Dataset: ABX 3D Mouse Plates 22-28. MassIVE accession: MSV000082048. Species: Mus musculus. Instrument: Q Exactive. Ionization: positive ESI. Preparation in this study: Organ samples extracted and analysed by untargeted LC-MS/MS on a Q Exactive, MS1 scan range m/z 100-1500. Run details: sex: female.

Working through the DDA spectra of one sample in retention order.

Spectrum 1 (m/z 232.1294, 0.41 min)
58.0656 (14, C3H8N+), 70.0656 (9, C4H8N+), 86.0602 (26, C4H8NO+), 90.0551 (8, C3H8NO2+), 132.0770 (17, C4H10N3O2+), 143.0899 (8), 144.0915 (8), 154.0983 (9, C7H12N3O+), 200.1031 (100, C8H14N3O3+), 232.1295 (70, C9H18N3O4+ (precursor))
Interpretation: Likely formula C9H17N3O4 ([M+H]+, ion C9H18N3O4+). Likely class: Carboxylic acids and derivatives.

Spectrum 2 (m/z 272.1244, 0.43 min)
123.0555 (20, C6H7N2O+), 150.1028 (9, C8H12N3+), 182.0823 (2), 194.0927 (71, C9H12N3O2+), 195.0971 (2), 196.1084 (19, C9H14N3O2+), 222.0883 (3), 240.0984 (100, C10H14N3O4+), 241.1024 (7), 272.1240 (6, C11H18N3O5+ (precursor))
Interpretation: Likely formula C11H17N3O5 ([M+H]+, ion C11H18N3O5+).
Ranked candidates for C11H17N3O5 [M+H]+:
- COC(C)C(NC(Cc1cnc[nH]1)C(=O)O)C(=O)O (in silico): 0.14
- other: 0.86

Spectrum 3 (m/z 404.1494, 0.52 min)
76.0220 (82, C2H6NS+), 84.0446 (34, C4H6NO+), 97.0650 (100, C6H9O+), 116.0167 (16, C4H6NOS+), 130.0501 (79, C5H8NO3+), 144.0114 (22, C5H6NO2S+), 162.0224 (70, C5H8NO3S+), 179.0491 (91), 233.0598 (27, C8H13N2O4S+), 308.0912 (27, C10H18N3O6S+)
Interpretation: Likely formula C16H25N3O7S ([M+H]+, ion C16H26N3O7S+). Likely class: Carboxylic acids and derivatives.

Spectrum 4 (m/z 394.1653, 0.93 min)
69.0703 (22, C5H9+), 84.0446 (9, C4H6NO+), 119.0528 (9, C5H11OS+), 130.0501 (40, C5H8NO3+), 145.0683 (41, C7H13OS+), 162.0223 (100, C5H8NO3S+), 230.0848 (30, C10H16NO3S+), 248.0953 (56, C10H18NO4S+), 265.1214 (25, C10H21N2O4S+), 319.1348 (10)
Interpretation: Likely formula C15H27N3O7S ([M+H]+, ion C15H28N3O7S+). Likely class: Carboxylic acids and derivatives.
Ranked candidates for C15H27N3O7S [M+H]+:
- NC(CCC(=O)NC(CSCCCCCO)C(=O)NCC(=O)O)C(=O)O: 0.28
- CCCC(O)CSCC(NC(=O)CCC(N)C(=O)O)C(=O)NCC(=O)O: 0.06
- CC(C)(CCO)SCC(NC(=O)CCC(N)C(=O)O)C(=O)NCC(=O)O: 0.04
- other: 0.62

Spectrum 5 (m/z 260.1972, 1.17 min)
84.0810 (100, C5H10N+), 86.0968 (6, C5H12N+), 129.1023 (27, C6H13N2O+), 134.1035 (4), 147.1132 (18, C6H15N2O2+), 237.9090 (8), 243.1705 (18, C12H23N2O3+), 260.1980 (19, C12H26N3O3+ (precursor))
Interpretation: [M+H]+, C12H25N3O3, CC(C)CC(NC(=O)C(N)CCCCN)C(=O)O, H-Lys-Leu-OH [level 2] The isomer Lysyl-Isoleucine (CCC(C)C(NC(=O)C(N)CCCCN)C(=O)O) fits about as well. (Organic acids and derivatives / Carboxylic acids and derivatives)

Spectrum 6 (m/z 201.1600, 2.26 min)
69.0702 (7, C5H9+), 81.0449 (3, C4H5N2+), 84.9601 (2), 138.1275 (3, C9H16N+), 139.1120 (9, C9H15O+), 139.1231 (6, C8H15N2+), 155.9745 (3), 165.1392 (21, C10H17N2+), 183.1494 (29, C10H19N2O+), 201.1600 (100, C10H21N2O2+ (precursor))
Interpretation: Likely formula C10H20N2O2 ([M+H]+, ion C10H21N2O2+).

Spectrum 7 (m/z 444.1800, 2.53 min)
69.0703 (81), 76.0219 (81, C2H6NS+), 84.0447 (29, C4H6NO+), 130.0501 (80, C5H8NO3+), 137.0963 (60, C9H13O+), 144.0116 (19, C5H6NO2S+), 162.0221 (83, C5H8NO3S+), 179.0487 (100), 233.0602 (29), 308.0916 (27, C10H18N3O6S+)
Interpretation: Level 3: related to the [M+H]+ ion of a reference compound, O=C(O)CNC(=O)C(CS)NC(=O)CCC(NCc1ccccc1O)C(=O)O, with +C2H6 (+30.0470 Da). So [M+H]+ of C19H29N3O7S. Treat the relationship as a lead only.

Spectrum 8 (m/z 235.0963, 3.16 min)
73.0329 (3), 91.0544 (5, C7H7+), 171.0802 (4, C12H11O+), 174.0680 (21, C11H10O2+•), 175.0756 (4, C11H11O2+), 189.0910 (4, C12H13O2+), 191.0703 (4, C11H11O3+), 202.0622 (23, C12H10O3+•), 220.0735 (7, C12H12O4+•), 235.0966 (100, C13H15O4+ (precursor))
Interpretation: Likely formula C13H14O4 ([M+H]+, ion C13H15O4+).

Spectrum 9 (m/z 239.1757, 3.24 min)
67.0546 (11, C5H7+), 71.0609 (2, C3H7N2+), 84.9598 (3), 99.0554 (9, C4H7N2O+), 152.0710 (3, C8H10NO2+), 180.0658 (4), 203.1551 (2, C13H19N2+), 221.1651 (20, C13H21N2O+), 227.0594 (8), 239.1757 (100, C13H23N2O2+ (precursor))
Interpretation: Best ion formula, uncertain: C13H23N2O2+.

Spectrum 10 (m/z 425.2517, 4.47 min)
269.1362 (2, C12H22NaO5+), 295.1509 (4, C14H24NaO5+), 299.1140 (1), 299.1468 (16, C13H24NaO6+), 300.1496 (1), 325.1638 (1, C15H26NaO6+), 425.2514 (100, C21H38NaO7+ (precursor))
Interpretation: Likely formula C21H38O7 ([M+Na]+, ion C21H38NaO7+).

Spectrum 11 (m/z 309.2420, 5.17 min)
67.0547 (49, C5H7+), 69.0702 (36, C5H9+), 71.0859 (37, C5H11+), 81.0701 (64, C6H9+), 93.0701 (52, C7H9+), 95.0856 (62, C7H11+), 107.0857 (39, C8H11+), 123.0807 (49, C8H11O+), 135.1169 (43, C10H15+), 277.2164 (100, C18H29O2+)
Interpretation: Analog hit: FA 18:1;O methyl ester | [M+H-H2O]+ | delta +13.9793 | +O -H2. Ion formula C19H33O3+. Reads as CH2 oxidized to a carbonyl. The formula is firmer than the structure.

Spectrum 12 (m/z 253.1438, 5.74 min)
67.0546 (11, C5H7+), 81.0700 (10, C6H9+), 91.0542 (18, C7H7+), 93.0698 (9, C7H9+), 105.0697 (10, C8H9+), 107.0857 (13, C8H11+), 109.1012 (24, C8H13+), 133.1013 (45, C10H13+), 151.1119 (20, C10H15O+), 253.1434 (100, C14H21O4+ (precursor))
Interpretation: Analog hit: Jasmonic acid | CCC=CCC1C(=O)CCC1CC(=O)O | [M+H]+ | delta +42.0106 | +C2H2O. Formula C14H20O4, [M+H]+. The scaffold is a hypothesis.
